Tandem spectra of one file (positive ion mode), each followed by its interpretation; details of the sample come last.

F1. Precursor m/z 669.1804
145.0283	16	C9H5O2+
177.0544	100	C10H9O3+
178.0579	8
321.0948	5
331.0804	74
332.0840	8
339.1063	4
Identity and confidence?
Ion C33H33O15+, likely [M+H]+ of C33H32O15; structure open. Class: Flavonoids. Confidence 0.99. Retention 241 s.
Structure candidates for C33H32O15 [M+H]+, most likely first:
- COc1cc(C=CC(=O)OCC2OC(Oc3cc(O)c4c(=O)cc(-c5cc(OC)c(O)c(OC)c5)oc4c3)C(O)C(O)C2O)ccc1O (in silico), p=0.16
- COc1cc(C=CC(=O)OCC2OC(Oc3cc4c(=O)cc(O)cc-4oc3-c3cc(OC)c(O)c(OC)c3)C(O)C(O)C2O)ccc1O (in silico), p=0.05
- something else, p=0.79

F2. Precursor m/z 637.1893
124.0461	5
137.0601	6	C8H9O2+
147.0430	6
177.0552	24	C10H9O3+
198.2363	5
205.0470	100	C9H10NaO4+
206.0494	8
230.0553	12	C11H11NaO4+•
266.0758	12	C11H15NaO6+•
267.0819	14
298.7848	6
393.0936	7
525.4144	5
637.1897	8	precursor
What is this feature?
Ion C31H34NaO13+, likely [M+Na]+ of C31H34O13; structure open. Confidence 0.97. Retention 238 s.

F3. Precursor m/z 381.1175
97.0288	6	C5H5O2+
99.0446	15	C5H7O2+
109.0287	17	C6H5O2+
127.0390	28	C6H7O3+
145.0281	26	C9H5O2+
147.0440	19	C9H7O2+
177.0545	100	C10H9O3+
249.0743	5
What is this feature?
Composition C18H21O9+; not identified further. Class: Cinnamic acids and derivatives. Confidence 0.99. Retention 238 s.

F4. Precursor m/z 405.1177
315.0490	17
316.0565	6
331.0807	100	C17H15O7+
332.0847	9
405.1178	56	precursor
What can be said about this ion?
Ion C20H21O9+, likely [M+H]+ of C20H20O9; structure open. Class: Flavonoids. Confidence 0.91. Retention 239 s.

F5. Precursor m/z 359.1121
55.0187	5	C3H3O+
91.0547	12	C7H7+
95.0497	8	C6H7O+
103.0546	12	C8H7+
119.0492	13	C8H7O+
123.0442	16	C7H7O2+
124.0522	10
131.0494	11	C9H7O+
133.0282	33	C8H5O2+
137.0596	52	C8H9O2+
147.0439	13	C9H7O2+
149.0595	8	C9H9O2+
151.0388	57	C8H7O3+
165.0544	30	C9H9O3+
166.0623	100	C9H10O3+•
169.1971	4
177.0553	7	C10H9O3+
189.0540	5	C11H9O3+
192.0414	18	C10H8O4+•
193.0495	71	C10H9O4+
195.0651	15	C10H11O4+
207.0648	15	C11H11O4+
337.7040	4
359.1122	10	precursor
What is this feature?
Composition C19H19O7+; not identified further. Confidence 1.00. Retention 243 s.

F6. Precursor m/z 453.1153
56.9113	2
85.0029	2
147.0438	14	C9H7O2+
157.8126	2
192.9160	3
221.0805	42	C12H13O4+
233.0422	5	C10H10NaO5+
243.0620	20
453.1151	100	precursor
What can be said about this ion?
Ion C22H22NaO9+, likely [M+Na]+ of C22H22O9; structure open. Confidence 0.97. Retention 240 s.

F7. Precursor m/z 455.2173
145.0284	22	C9H5O2+
177.0545	100	C10H9O3+
178.0582	5
279.1700	30	C15H23N2O3+
Identity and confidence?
Ion C25H31N2O6+, likely [M+H]+ of C25H30N2O6; structure open. Class: Cinnamic acids and derivatives. Confidence 1.00. Retention 239 s.
Structure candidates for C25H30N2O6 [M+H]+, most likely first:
- COc1cc(C=CC(=O)NCCCCCNC(=O)C=Cc2ccc(O)c(OC)c2)ccc1O (in silico), p=0.21
- something else, p=0.79

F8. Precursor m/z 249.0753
134.1250	5
143.0492	10	C10H7O+
159.0440	15	C10H7O2+
160.0517	29	C10H8O2+•
173.0596	6	C11H9O2+
175.0752	100	C11H11O2+
176.0779	7
187.0401	19	C11H7O3+
187.0750	6	C12H11O2+
191.0696	6	C11H11O3+
201.0540	24	C12H9O3+
203.0698	13	C12H11O3+
205.0860	5	C12H13O3+
208.9438	7
219.0650	26	C12H11O4+
226.9539	5
231.0656	5	C13H11O4+
Annotation?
Composition C13H13O5+; not identified further. Confidence 0.99. Retention 239 s.

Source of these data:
MS platform: Q Exactive
Sample: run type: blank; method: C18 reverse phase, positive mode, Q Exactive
Study: ONR Primary - Stool and Plasma
MassIVE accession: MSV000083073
